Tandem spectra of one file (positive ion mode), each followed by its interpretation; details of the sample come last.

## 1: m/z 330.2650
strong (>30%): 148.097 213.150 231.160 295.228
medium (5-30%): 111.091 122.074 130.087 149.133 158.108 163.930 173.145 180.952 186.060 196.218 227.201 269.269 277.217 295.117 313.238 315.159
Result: Composition C18H36NO4+; not identified further. tR 7.0 min.
Peak formulas, by exact mass: 149.133: C11H17+; 213.150: C12H21O3+; 227.201: C14H27O2+; 231.160: C12H23O4+ (loss of C6H13N); 277.217: C18H29O2+ (loss of 2 H2O + NH3); 295.228: C18H31O3+ (loss of H2O + NH3); 313.238: C18H33O4+ (loss of NH3)

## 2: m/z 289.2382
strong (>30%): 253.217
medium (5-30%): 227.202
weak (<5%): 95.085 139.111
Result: C16H33O4+; most likely C16H32O4 as [M+H]+. No structure assigned. tR 7.1 min.
Peak formulas, by exact mass: 227.202: C14H27O2+ (loss of C2H6O2); 253.217: C16H29O2+ (loss of 2 H2O)

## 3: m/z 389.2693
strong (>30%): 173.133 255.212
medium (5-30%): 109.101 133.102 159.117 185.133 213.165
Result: Composition C24H37O4+; not identified further. Likely class: Prenol lipids. tR 7.3 min.
Peak formulas, by exact mass: 109.101: C8H13+; 133.102: C10H13+; 159.117: C12H15+; 173.133: C13H17+; 185.133: C14H17+; 213.165: C16H21+; 255.212: C19H27+

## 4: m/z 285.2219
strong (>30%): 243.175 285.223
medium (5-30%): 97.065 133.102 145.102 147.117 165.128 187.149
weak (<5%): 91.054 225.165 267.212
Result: Composition C20H29O+; not identified further. Likely class: Prenol lipids. tR 7.9 min.
Peak formulas, by exact mass: 91.054: C7H7+; 97.065: C6H9O+; 133.102: C10H13+; 145.102: C11H13+; 147.117: C11H15+; 165.128: C11H17O+; 187.149: C14H19+ (loss of C6H10O); 243.175: C17H23O+ (loss of C3H6); 285.223: C20H29O+ precursor

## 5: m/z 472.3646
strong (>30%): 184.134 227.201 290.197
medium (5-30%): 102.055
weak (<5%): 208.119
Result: Composition C26H50NO6+; not identified further. tR 8.4 min.
Peak formulas, by exact mass: 102.055: C4H8NO2+; 184.134: C10H18NO2+; 227.201: C14H27O2+; 290.197: C14H28NO5+

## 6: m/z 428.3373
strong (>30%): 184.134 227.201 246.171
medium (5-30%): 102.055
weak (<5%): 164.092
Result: The ion is best explained as C24H46NO5+. tR 8.7 min.
Peak formulas, by exact mass: 102.055: C4H8NO2+; 184.134: C10H18NO2+; 227.201: C14H27O2+; 246.171: C12H24NO4+

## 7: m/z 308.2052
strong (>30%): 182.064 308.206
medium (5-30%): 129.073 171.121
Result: Best ion formula, uncertain: C18H30NOS+. tR 8.8 min.
Peak formulas, by exact mass: 129.073: C7H13S+; 171.121: C10H19S+; 182.064: C9H12NOS+; 308.206: C18H30NOS+ precursor

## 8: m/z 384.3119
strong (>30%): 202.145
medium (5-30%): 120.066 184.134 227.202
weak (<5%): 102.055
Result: Composition C22H42NO4+; not identified further. tR 9.0 min.
Peak formulas, by exact mass: 102.055: C4H8NO2+; 120.066: C4H10NO3+; 184.134: C10H18NO2+; 202.145: C10H20NO3+; 227.202: C14H27O2+

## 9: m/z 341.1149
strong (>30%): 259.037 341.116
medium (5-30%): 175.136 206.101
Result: C19H21N2S2+; most likely C19H20N2S2 as [M+H]+. No structure assigned. Likely class: Benzothiazoles. tR 9.1 min.
Peak formulas, by exact mass: 175.136: C12H17N+•; 206.101: C12H16NS+; 259.037: C13H11N2S2+ (loss of C6H10); 341.116: C19H21N2S2+ precursor
Ranked candidates for C19H20N2S2 [M+H]+: 0.16 c1ccc2sc(Sc3ccc(NC4CCCCC4)cc3)nc2c1 (in silico); 0.84 none of these

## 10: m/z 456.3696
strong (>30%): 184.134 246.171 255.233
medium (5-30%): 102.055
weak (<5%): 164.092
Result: Best ion formula, uncertain: C26H50NO5+. tR 10.6 min.
Peak formulas, by exact mass: 102.055: C4H8NO2+; 184.134: C10H18NO2+; 246.171: C12H24NO4+; 255.233: C16H31O2+

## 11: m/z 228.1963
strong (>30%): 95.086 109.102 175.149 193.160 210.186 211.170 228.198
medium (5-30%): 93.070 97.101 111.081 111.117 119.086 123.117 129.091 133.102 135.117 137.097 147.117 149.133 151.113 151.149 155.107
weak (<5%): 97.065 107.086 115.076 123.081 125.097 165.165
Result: Composition C13H26NO2+; not identified further. tR 10.6 min.
Peak formulas, by exact mass: 93.070: C7H9+; 95.086: C7H11+; 97.065: C6H9O+; 97.101: C7H13+; 107.086: C8H11+; 109.102: C8H13+; 111.081: C7H11O+; 111.117: C8H15+; 115.076: C6H11O2+; 119.086: C9H11+; 123.081: C8H11O+; 123.117: C9H15+; 125.097: C8H13O+; 129.091: C7H13O2+ (loss of C6H13N); 133.102: C10H13+ (loss of C3H13NO2); 135.117: C10H15+ (loss of C3H11NO2); 147.117: C11H15+ (loss of C2H11NO2); 149.133: C11H17+ (loss of C2H9NO2); 151.113: C10H15O+ (loss of C3H11NO); 151.149: C11H19+ (loss of C2H7NO2); 155.107: C9H15O2+ (loss of C4H11N); 165.165: C12H21+ (loss of CH5NO2); 175.149: C13H19+ (loss of 2 H2O + NH3); 193.160: C13H21O+ (loss of H2O + NH3); 210.186: C13H24NO+ (loss of H2O); 211.170: C13H23O2+ (loss of NH3); 228.198: C13H26NO2+ precursor

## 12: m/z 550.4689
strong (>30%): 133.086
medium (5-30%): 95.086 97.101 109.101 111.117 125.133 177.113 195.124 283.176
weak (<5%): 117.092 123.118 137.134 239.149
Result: C30H64NO7+; most likely C30H60O7 as [M+NH4]+. No structure assigned. Likely class: Organooxygen compounds. tR 11.3 min.
Peak formulas, by exact mass: 95.086: C7H11+; 97.101: C7H13+; 109.101: C8H13+; 111.117: C8H15+; 123.118: C9H15+; 125.133: C9H17+; 195.124: C8H19O5+; 283.176: C12H27O7+
Ranked candidates for C30H60O7 [M+NH4]+: 0.48 CCCCCCCCC=CCCCCCCCCOCCOCCOCCOCCOCCOCCO; 0.52 none of these

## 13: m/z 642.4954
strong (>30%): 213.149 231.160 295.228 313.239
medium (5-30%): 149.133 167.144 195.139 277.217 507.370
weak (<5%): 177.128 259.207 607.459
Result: C36H68NO8+; most likely C36H64O8 as [M+NH4]+. No structure assigned. tR 11.3 min.
Peak formulas, by exact mass: 149.133: C11H17+; 167.144: C11H19O+; 195.139: C12H19O2+; 213.149: C12H21O3+; 231.160: C12H23O4+; 277.217: C18H29O2+; 295.228: C18H31O3+; 313.239: C18H33O4+

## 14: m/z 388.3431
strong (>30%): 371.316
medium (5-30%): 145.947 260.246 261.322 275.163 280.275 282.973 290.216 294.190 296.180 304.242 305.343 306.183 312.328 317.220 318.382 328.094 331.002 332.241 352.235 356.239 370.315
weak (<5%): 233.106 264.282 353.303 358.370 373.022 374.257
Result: Composition C22H46NO4+; not identified further. Likely class: Fatty Acyls. tR 12.3 min.
Peak formulas, by exact mass: 371.316: C22H43O4+ (loss of NH3)
Ranked candidates for C22H42O4 [M+NH4]+: 0.46 Docosanedioate, O=C(O)CCCCCCCCCCCCCCCCCCCCC(=O)O; 0.07 4-octadecoxy-4-oxobutanoic acid, CCCCCCCCCCCCCCCCCCOC(=O)CCC(=O)O; 0.47 none of these

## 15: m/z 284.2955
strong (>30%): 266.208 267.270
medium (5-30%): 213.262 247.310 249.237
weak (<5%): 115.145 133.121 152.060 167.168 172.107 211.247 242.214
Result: Composition C18H38NO+; not identified further. tR 13.7 min.
Peak formulas, by exact mass: 267.270: C18H35O+ (loss of NH3)

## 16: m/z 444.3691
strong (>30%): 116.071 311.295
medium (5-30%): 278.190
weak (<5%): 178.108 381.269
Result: C25H50NO5+; most likely C25H49NO5 as [M+H]+. No structure assigned. tR 13.8 min.
Peak formulas, by exact mass: 116.071: C5H10NO2+; 311.295: C20H39O2+

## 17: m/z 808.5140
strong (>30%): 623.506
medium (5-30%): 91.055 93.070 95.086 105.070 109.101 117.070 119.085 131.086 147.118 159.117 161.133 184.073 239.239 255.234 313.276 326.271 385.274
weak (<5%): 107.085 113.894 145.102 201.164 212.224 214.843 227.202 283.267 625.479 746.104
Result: [M+H]+ of PS 38:6, C44H74NO10P (rule-based lipid annotation). tR 15.1 min.
Peak formulas, by exact mass: 91.055: C7H7+; 93.070: C7H9+; 95.086: C7H11+; 105.070: C8H9+; 109.101: C8H13+; 117.070: C9H9+; 119.085: C9H11+; 131.086: C10H11+; 147.118: C11H15+; 159.117: C12H15+; 161.133: C12H17+; 227.202: C14H27O2+; 239.239: C16H31O+; 255.234: C16H31O2+; 326.271: C19H36NO3+; 623.506: C41H67O4+

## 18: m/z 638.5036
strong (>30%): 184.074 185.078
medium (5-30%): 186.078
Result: Not annotated. tR 15.5 min.

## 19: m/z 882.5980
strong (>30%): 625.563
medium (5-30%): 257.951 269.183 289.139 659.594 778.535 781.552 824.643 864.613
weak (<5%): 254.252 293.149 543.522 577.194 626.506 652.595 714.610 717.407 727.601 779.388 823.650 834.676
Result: No annotation. tR 16.3 min.

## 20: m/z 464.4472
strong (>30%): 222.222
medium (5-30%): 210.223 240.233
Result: Composition C30H58NO2+; not identified further. Likely class: Sphingolipids. tR 16.9 min.
Peak formulas, by exact mass: 210.223: C14H28N+; 222.222: C15H28N+; 240.233: C15H30NO+

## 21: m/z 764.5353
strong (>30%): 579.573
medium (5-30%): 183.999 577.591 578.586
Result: Unknown. tR 17.4 min.

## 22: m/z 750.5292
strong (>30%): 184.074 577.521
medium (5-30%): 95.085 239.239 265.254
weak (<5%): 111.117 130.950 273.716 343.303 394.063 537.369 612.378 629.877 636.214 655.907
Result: Lipid PS 33:0 (C39H76NO10P, [M+H]+); chains and positions are not fixed. tR 17.9 min.
Peak formulas, by exact mass: 95.085: C7H11+; 184.074: C5H15NO4P+; 239.239: C16H31O+; 265.254: C18H33O+; 577.521: C37H69O4+

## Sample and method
Organism: Homo sapiens
Acquired on: LTQ Orbitrap Velos
Strain: HEK293T-ACE2
Material: cells
Treatment: mock infection
Study: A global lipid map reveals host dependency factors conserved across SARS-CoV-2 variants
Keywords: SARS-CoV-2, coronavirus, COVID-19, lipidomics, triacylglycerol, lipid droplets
